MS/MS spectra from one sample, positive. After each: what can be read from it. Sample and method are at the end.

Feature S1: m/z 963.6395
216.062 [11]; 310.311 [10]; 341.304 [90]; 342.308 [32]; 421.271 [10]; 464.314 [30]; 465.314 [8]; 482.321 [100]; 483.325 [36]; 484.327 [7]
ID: Composition C46H97N2O14P2+; not identified further. Likely class: Glycerophospholipids. Confidence 0.95. RT 9.4 min.

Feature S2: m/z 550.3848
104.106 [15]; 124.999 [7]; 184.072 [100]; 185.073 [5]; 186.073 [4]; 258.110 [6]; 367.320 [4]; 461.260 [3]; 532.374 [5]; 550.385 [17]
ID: Fragment formulas: 184.072 C5H15NO4P+, 104.106 C5H14NO+. Level 3: LPC 20:1 | C28H56NO7P | [M+H]+. Double-bond position and branching are not determined. RT 9.6 min.

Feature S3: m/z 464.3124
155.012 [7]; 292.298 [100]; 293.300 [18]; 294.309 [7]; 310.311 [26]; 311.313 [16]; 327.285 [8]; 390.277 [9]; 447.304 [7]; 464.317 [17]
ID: Losses: C3H6O2 (methyl acetate or propionic acid) to 390.277. C23H46NO6P, [M+H]+: LPE O-18:2 or an isomer (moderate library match). The chain is known only by its carbons and double bonds. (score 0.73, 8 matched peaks). RT 9.1 min.

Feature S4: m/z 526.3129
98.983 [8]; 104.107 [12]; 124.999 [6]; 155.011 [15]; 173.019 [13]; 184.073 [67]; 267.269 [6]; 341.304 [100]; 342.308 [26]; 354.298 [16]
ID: Main product ions: 341.304 C21H41O3+, 184.073 C5H15NO4P+. Lipid LPS 18:0 (C24H48NO9P, [M+H]+); chains and positions are not fixed. Confidence 0.93. RT 9.7 min.

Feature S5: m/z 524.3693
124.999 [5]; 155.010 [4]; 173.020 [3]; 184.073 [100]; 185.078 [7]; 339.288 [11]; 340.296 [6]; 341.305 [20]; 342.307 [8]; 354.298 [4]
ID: Fragment formulas: 341.305 C21H41O3+, 340.296 C24H38N+, 339.288 C21H39O3+, 184.073 C5H15NO4P+. Composition C26H55NO7P+; not identified further. Confidence 1.00. RT 9.3 min.

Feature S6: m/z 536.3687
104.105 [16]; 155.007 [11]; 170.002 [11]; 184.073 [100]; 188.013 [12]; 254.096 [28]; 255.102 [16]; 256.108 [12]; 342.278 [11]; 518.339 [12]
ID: Fragment formulas: 256.108 C12H19NO3P+, 184.073 C5H15NO4P+, 104.105 C5H14NO+. Level 3: LPC 19:1 | C27H54NO7P | [M+H]+. RT 9.3 min.

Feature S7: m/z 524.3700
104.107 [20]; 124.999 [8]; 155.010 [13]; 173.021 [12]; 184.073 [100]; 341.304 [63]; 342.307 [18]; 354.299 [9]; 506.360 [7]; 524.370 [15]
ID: Main product ions: 354.299 C21H40NO3+, 341.304 C21H41O3+, 184.073 C5H15NO4P+, 155.010 C3H8O5P+, 124.999 C2H6O4P+, 104.107 C5H14NO+. lysophosphatidylcholine; LPC 18:0; C26H54NO7P; [M+H]+. The spectrum gives chain length, not branching or attachment site. RT 9.6 min.

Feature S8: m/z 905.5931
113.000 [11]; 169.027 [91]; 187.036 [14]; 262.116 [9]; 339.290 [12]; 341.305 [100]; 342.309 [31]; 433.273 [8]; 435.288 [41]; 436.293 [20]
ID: Assigned ions: 341.305 C21H41O3+, 187.036 C4H12O6P+. Composition C44H91O14P2+; not identified further. Confidence 0.92. RT 11.4 min.

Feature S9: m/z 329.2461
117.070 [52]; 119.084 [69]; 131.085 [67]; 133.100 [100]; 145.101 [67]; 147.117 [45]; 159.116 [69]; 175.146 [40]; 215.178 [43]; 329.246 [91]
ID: Peaks explained: 159.116 C12H15+, 133.100 C10H13+, 119.084 C9H11+. Composition C22H33O2+; not identified further. Confidence 1.00. RT 10.8 min.

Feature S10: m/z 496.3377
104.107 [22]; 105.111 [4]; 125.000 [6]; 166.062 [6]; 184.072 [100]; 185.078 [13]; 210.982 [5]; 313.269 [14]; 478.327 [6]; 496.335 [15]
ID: Assigned ions: 478.327 C24H49NO6P+, 184.072 C5H15NO4P+, 125.000 C2H6O4P+, 104.107 C5H14NO+. Fragments are those of a lysophosphatidylcholine. Mass fits LPC 16:0, C24H50NO7P, as [M+H]+. RT 9.1 min.

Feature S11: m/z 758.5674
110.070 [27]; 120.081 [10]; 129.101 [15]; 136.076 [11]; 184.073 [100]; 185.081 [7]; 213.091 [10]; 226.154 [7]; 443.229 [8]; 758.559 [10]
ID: Fragments: 213.091 C14H13O2+, 184.073 C5H15NO4P+, 136.076 C8H10NO+. [M+H]+ of PC 34:2, C42H80NO8P (rule-based lipid annotation). Sum composition; the individual chains are not resolved. RT 16.5 min.

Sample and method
Organism: Homo sapiens
Acquired on: maXis
Study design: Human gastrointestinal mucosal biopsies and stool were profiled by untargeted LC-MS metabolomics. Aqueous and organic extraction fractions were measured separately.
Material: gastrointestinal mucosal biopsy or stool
Method: aqueous extract, maXis
Project: Human dataset
